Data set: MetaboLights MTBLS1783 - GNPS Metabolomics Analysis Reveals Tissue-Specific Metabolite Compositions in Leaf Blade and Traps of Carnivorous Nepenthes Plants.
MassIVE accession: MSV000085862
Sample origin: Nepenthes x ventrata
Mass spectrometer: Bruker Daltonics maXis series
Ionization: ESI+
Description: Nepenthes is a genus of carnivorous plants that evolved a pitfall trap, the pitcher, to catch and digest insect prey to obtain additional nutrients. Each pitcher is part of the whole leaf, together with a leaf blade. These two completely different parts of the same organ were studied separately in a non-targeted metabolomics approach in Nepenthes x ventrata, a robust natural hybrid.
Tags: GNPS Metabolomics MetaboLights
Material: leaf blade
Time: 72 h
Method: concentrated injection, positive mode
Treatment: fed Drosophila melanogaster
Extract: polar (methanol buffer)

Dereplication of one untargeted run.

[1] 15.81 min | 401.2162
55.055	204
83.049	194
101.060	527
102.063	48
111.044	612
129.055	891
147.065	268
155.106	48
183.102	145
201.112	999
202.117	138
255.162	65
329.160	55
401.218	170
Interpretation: The ion is C20H33O8+. Class: Carboxylic acids and derivatives.
Peak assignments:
  83.049 C5H7O+
  101.060 C5H9O2+
  111.044 C6H7O2+
  129.055 C6H9O3+
  147.065 C6H11O4+
  155.106 C9H15O2+
  183.102 C10H15O3+
  201.112 C10H17O4+
  329.160 C16H25O7+ (C4H8O lost)
  401.218 precursor

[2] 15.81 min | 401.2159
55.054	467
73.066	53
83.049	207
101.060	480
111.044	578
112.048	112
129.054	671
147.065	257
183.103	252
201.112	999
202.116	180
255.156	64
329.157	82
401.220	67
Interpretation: The ion is C20H33O8+. Class: Carboxylic acids and derivatives.
Peak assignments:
  55.054 C4H7+
  83.049 C5H7O+
  101.060 C5H9O2+
  111.044 C6H7O2+
  129.054 C6H9O3+
  147.065 C6H11O4+
  201.112 C10H17O4+
  329.157 C16H25O7+ (C4H8O lost)
  401.220 precursor

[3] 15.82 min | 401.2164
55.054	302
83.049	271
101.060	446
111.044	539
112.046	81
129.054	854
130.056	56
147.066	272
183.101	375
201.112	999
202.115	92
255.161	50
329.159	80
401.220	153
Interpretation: The ion is C20H33O8+. Class: Carboxylic acids and derivatives.
Peak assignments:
  55.054 C4H7+
  83.049 C5H7O+
  101.060 C5H9O2+
  111.044 C6H7O2+
  129.054 C6H9O3+
  147.066 C6H11O4+
  183.101 C10H15O3+
  201.112 C10H17O4+
  329.159 C16H25O7+ (C4H8O lost)
  401.220 precursor

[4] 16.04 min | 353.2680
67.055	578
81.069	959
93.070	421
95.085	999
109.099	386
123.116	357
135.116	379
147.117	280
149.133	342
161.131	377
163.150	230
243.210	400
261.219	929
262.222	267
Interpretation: The ion is C21H37O4+.
Peak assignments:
  67.055 C5H7+
  81.069 C6H9+
  93.070 C7H9+
  95.085 C7H11+
  123.116 C9H15+
  135.116 C10H15+
  147.117 C11H15+
  149.133 C11H17+
  161.131 C12H17+
  243.210 C18H27+

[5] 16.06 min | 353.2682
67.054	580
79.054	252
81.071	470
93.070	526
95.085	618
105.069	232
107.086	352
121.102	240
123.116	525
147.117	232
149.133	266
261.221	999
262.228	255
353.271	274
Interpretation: [M+H]+ of MG 18:3, C21H36O4.
Peak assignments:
  67.054 C5H7+
  79.054 C6H7+
  93.070 C7H9+
  95.085 C7H11+
  105.069 C8H9+
  107.086 C8H11+
  121.102 C9H13+
  123.116 C9H15+
  147.117 C11H15+
  149.133 C11H17+
  261.221 C18H29O+ (C3H8O3 lost)
  353.271 precursor

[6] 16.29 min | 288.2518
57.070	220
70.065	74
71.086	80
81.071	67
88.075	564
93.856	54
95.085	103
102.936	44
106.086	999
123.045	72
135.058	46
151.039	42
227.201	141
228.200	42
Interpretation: Lauryl diethanolamide, C16H33NO3, [M+H]+, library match (level 2). SMILES CCCCCCCCCCCC(=O)N(CCO)CCO Chain, branch and double-bond positions are not determined.
Peak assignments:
  57.070 C4H9+
  70.065 C4H8N+
  71.086 C5H11+
  88.075 C4H10NO+
  95.085 C7H11+
  106.086 C4H12NO2+
  227.201 C14H27O2+ (C2H7NO lost)

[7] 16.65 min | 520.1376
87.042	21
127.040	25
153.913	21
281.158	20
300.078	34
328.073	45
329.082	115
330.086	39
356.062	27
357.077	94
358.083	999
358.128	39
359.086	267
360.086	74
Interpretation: Not annotated.

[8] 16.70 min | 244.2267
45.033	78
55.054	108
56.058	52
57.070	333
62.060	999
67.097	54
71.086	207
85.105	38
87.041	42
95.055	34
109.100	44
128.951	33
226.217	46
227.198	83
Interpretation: Level 3: NAE 12:0 | C14H29NO2 | [M+H]+.
Peak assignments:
  45.033 C2H5O+
  55.054 C4H7+
  57.070 C4H9+
  62.060 C2H8NO+
  71.086 C5H11+
  109.100 C8H13+
  226.217 C14H28NO+ (H2O lost)

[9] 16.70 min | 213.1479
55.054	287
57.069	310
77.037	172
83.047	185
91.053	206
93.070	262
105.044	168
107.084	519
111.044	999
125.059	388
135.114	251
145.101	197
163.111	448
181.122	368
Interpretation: C12H21O3+; most likely C12H20O3 as [M+H]+. No structure assigned.
Peak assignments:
  55.054 C4H7+
  57.069 C4H9+
  93.070 C7H9+
  111.044 C6H7O2+
  125.059 C7H9O2+ (C5H12O lost)
  145.101 C11H13+ (CH8O3 lost)
  163.111 C11H15O+ (CH6O2 lost)
  181.122 C11H17O2+ (CH4O lost)

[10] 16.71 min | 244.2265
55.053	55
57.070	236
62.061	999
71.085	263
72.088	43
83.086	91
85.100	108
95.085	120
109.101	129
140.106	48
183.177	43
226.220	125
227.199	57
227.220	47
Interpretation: Fragments are those of a N-acylethanolamine. Mass fits NAE 12:0, C14H29NO2, as [M+H]+. The spectrum gives chain length, not branching or attachment site.
Peak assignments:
  57.070 C4H9+
  62.061 C2H8NO+
  71.085 C5H11+
  83.086 C6H11+
  85.100 C6H13+
  95.085 C7H11+
  109.101 C8H13+
  227.199 C14H27O2+ (NH3 lost)

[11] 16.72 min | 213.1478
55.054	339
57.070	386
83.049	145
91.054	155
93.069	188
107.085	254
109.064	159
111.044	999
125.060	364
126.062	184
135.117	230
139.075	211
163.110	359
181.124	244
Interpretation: C12H21O3+; most likely C12H20O3 as [M+H]+. No structure assigned.
Peak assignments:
  55.054 C4H7+
  57.070 C4H9+
  83.049 C5H7O+
  91.054 C7H7+
  93.069 C7H9+
  107.085 C8H11+
  109.064 C7H9O+
  111.044 C6H7O2+
  125.060 C7H9O2+ (C5H12O lost)
  135.117 C10H15+ (C2H6O3 lost)
  139.075 C8H11O2+ (C4H10O lost)

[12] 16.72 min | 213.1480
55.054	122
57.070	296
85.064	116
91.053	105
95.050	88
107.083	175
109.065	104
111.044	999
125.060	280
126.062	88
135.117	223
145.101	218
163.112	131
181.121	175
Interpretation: C12H21O3+; most likely C12H20O3 as [M+H]+. No structure assigned.
Peak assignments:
  55.054 C4H7+
  57.070 C4H9+
  85.064 C5H9O+
  91.053 C7H7+
  109.065 C7H9O+
  111.044 C6H7O2+
  125.060 C7H9O2+ (C5H12O lost)
  135.117 C10H15+ (C2H6O3 lost)
  145.101 C11H13+ (CH8O3 lost)
  163.112 C11H15O+ (CH6O2 lost)
  181.121 C11H17O2+ (CH4O lost)

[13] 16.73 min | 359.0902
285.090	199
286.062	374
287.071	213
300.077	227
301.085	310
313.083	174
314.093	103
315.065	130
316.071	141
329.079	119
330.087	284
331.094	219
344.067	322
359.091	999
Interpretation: The ion is C22H15O5+.
Peak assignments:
  285.090 C20H13O2+ (C2H2O3 lost)
  286.062 C19H10O3+•
  287.071 C19H11O3+ (C3H4O2 lost)
  300.077 C20H12O3+•
  301.085 C20H13O3+ (C2H2O2 lost)
  314.093 C21H14O3+•
  315.065 C20H11O4+ (C2H4O lost)
  316.071 C20H12O4+•
  329.079 C21H13O4+ (CH2O lost)
  330.087 C21H14O4+•
  331.094 C21H15O4+ (CO lost)
  344.067 C21H12O5+•
  359.091 precursor

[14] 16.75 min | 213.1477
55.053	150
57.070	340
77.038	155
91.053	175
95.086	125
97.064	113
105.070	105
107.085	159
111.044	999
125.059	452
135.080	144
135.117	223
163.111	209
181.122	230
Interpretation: The ion is C12H21O3+.
Peak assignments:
  55.053 C4H7+
  57.070 C4H9+
  77.038 C6H5+
  91.053 C7H7+
  95.086 C7H11+
  97.064 C6H9O+
  105.070 C8H9+
  107.085 C8H11+
  111.044 C6H7O2+
  125.059 C7H9O2+ (C5H12O lost)
  135.080 C9H11O+ (C3H10O2 lost)
  135.117 C10H15+ (C2H6O3 lost)
  163.111 C11H15O+ (CH6O2 lost)
  181.122 C11H17O2+ (CH4O lost)

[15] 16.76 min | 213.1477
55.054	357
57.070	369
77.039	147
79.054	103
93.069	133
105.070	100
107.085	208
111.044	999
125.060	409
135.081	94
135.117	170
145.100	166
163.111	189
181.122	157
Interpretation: The ion is C12H21O3+.
Peak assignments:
  55.054 C4H7+
  57.070 C4H9+
  77.039 C6H5+
  79.054 C6H7+
  93.069 C7H9+
  105.070 C8H9+
  107.085 C8H11+
  111.044 C6H7O2+
  125.060 C7H9O2+ (C5H12O lost)
  135.081 C9H11O+ (C3H10O2 lost)
  135.117 C10H15+ (C2H6O3 lost)
  145.100 C11H13+ (CH8O3 lost)
  163.111 C11H15O+ (CH6O2 lost)
  181.122 C11H17O2+ (CH4O lost)

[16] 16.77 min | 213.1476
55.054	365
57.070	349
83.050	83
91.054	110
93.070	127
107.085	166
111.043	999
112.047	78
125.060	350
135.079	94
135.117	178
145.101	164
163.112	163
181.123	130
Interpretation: The ion is C12H21O3+.
Peak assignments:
  55.054 C4H7+
  57.070 C4H9+
  83.050 C5H7O+
  91.054 C7H7+
  93.070 C7H9+
  107.085 C8H11+
  111.043 C6H7O2+
  125.060 C7H9O2+ (C5H12O lost)
  135.079 C9H11O+ (C3H10O2 lost)
  135.117 C10H15+ (C2H6O3 lost)
  145.101 C11H13+ (CH8O3 lost)
  163.112 C11H15O+ (CH6O2 lost)
  181.123 C11H17O2+ (CH4O lost)

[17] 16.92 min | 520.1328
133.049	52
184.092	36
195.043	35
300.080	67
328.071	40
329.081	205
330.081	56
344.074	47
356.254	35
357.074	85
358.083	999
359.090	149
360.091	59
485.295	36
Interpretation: Not annotated.

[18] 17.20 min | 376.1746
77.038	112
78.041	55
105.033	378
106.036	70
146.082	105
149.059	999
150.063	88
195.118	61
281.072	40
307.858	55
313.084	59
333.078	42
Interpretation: Unassigned.

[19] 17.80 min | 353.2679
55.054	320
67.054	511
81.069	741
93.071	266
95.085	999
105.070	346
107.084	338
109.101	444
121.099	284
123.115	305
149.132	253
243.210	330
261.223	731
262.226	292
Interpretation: The ion is C21H37O4+.
Peak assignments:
  55.054 C4H7+
  67.054 C5H7+
  81.069 C6H9+
  95.085 C7H11+
  105.070 C8H9+
  109.101 C8H13+
  149.132 C11H17+
  243.210 C18H27+

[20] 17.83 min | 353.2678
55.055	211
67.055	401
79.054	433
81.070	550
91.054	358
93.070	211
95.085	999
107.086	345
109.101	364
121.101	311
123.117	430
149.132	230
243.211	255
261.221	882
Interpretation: C21H37O4+; most likely C21H36O4 as [M+H]+. No structure assigned.
Peak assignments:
  67.055 C5H7+
  79.054 C6H7+
  81.070 C6H9+
  91.054 C7H7+
  93.070 C7H9+
  95.085 C7H11+
  107.086 C8H11+
  109.101 C8H13+
  121.101 C9H13+
  123.117 C9H15+
  149.132 C11H17+
  243.211 C18H27+
  261.221 C18H29O+ (C3H8O3 lost)

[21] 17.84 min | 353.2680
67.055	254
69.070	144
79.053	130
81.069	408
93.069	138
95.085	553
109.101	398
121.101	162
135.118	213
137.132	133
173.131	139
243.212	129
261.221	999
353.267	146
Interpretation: [M+H]+ of MG 18:3, C21H36O4.
Peak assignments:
  67.055 C5H7+
  69.070 C5H9+
  79.053 C6H7+
  81.069 C6H9+
  93.069 C7H9+
  95.085 C7H11+
  109.101 C8H13+
  121.101 C9H13+
  137.132 C10H17+
  261.221 C18H29O+ (C3H8O3 lost)
  353.267 precursor

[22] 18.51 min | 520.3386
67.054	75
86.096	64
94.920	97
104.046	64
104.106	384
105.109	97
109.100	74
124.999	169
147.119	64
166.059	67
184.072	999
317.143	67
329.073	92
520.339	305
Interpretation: Level 3: LPC 18:2 | C26H50NO7P | [M+H]+.
Peak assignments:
  67.054 C5H7+
  86.096 C5H12N+
  124.999 C2H6O4P+
  184.072 C5H15NO4P+
  520.339 precursor

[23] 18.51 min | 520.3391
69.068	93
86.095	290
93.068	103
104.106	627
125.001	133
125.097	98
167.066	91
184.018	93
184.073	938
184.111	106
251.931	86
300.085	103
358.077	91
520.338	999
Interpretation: Fragments are those of a lysophosphatidylcholine. Mass fits LPC 18:2, C26H50NO7P, as [M+H]+. The chain is known only by its carbons and double bonds.
Peak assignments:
  104.106 C5H14NO+
  184.073 C5H15NO4P+
  184.111 C13H14N+
  520.338 precursor

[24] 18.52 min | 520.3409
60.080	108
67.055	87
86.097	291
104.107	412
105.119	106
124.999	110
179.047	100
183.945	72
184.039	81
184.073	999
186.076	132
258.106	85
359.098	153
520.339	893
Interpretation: [M+H]+ of LPC 18:2, C26H50NO7P (rule-based lipid annotation). The chain is known only by its carbons and double bonds.
Peak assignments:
  60.080 C3H10N+
  86.097 C5H12N+
  104.107 C5H14NO+
  124.999 C2H6O4P+
  179.047 C6H12O4P+
  184.039 C11H6NO2+
  184.073 C5H15NO4P+
  520.339 precursor

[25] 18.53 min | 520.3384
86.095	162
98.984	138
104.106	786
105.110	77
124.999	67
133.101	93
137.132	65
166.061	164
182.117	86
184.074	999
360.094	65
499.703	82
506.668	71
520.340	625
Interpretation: Level 3: LPC 18:2 | C26H50NO7P | [M+H]+.
Peak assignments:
  98.984 H4O4P+
  104.106 C5H14NO+
  124.999 C2H6O4P+
  133.101 C10H13+
  137.132 C10H17+
  166.061 C9H10O3+•
  182.117 C10H16NO2+
  184.074 C5H15NO4P+
  520.340 precursor

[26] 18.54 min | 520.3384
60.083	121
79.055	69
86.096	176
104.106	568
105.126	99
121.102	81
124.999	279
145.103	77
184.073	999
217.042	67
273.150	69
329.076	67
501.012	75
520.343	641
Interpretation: Level 3: LPC 18:2 | C26H50NO7P | [M+H]+.
Peak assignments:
  79.055 C6H7+
  86.096 C5H12N+
  104.106 C5H14NO+
  121.102 C9H13+
  124.999 C2H6O4P+
  184.073 C5H15NO4P+
  520.343 precursor

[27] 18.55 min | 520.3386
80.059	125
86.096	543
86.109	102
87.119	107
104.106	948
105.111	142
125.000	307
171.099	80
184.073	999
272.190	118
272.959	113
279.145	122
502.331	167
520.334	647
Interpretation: LPC 18:2, C26H50NO7P, [M+H]+; lysophosphatidylcholine by its class-specific fragments.
Peak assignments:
  86.096 C5H12N+
  104.106 C5H14NO+
  125.000 C2H6O4P+
  184.073 C5H15NO4P+
  279.145 C15H21NO4+•
  502.331 C26H49NO6P+ (H2O lost)
  520.334 precursor

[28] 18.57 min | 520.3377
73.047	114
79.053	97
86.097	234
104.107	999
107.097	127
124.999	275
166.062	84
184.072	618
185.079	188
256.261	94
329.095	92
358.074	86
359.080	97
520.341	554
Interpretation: lysophosphatidylcholine; LPC 18:2; C26H50NO7P; [M+H]+.
Peak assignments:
  79.053 C6H7+
  86.097 C5H12N+
  104.107 C5H14NO+
  124.999 C2H6O4P+
  166.062 C5H13NO3P+
  184.072 C5H15NO4P+
  520.341 precursor

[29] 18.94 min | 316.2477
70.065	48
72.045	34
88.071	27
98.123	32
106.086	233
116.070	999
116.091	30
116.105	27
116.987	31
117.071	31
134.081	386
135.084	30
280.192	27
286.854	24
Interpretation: The ion is C17H34NO4+. Class: Fatty Acyls.
Peak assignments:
  70.065 C4H8N+
  106.086 C4H12NO2+
  116.070 C5H10NO2+
  134.081 C5H12NO3+

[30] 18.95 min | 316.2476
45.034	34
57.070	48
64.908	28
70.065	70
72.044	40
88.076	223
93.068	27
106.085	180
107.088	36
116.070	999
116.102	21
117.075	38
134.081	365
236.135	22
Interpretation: The ion is C17H34NO4+.
Peak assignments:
  57.070 C4H9+
  70.065 C4H8N+
  88.076 C4H10NO+
  106.085 C4H12NO2+
  116.070 C5H10NO2+
  134.081 C5H12NO3+
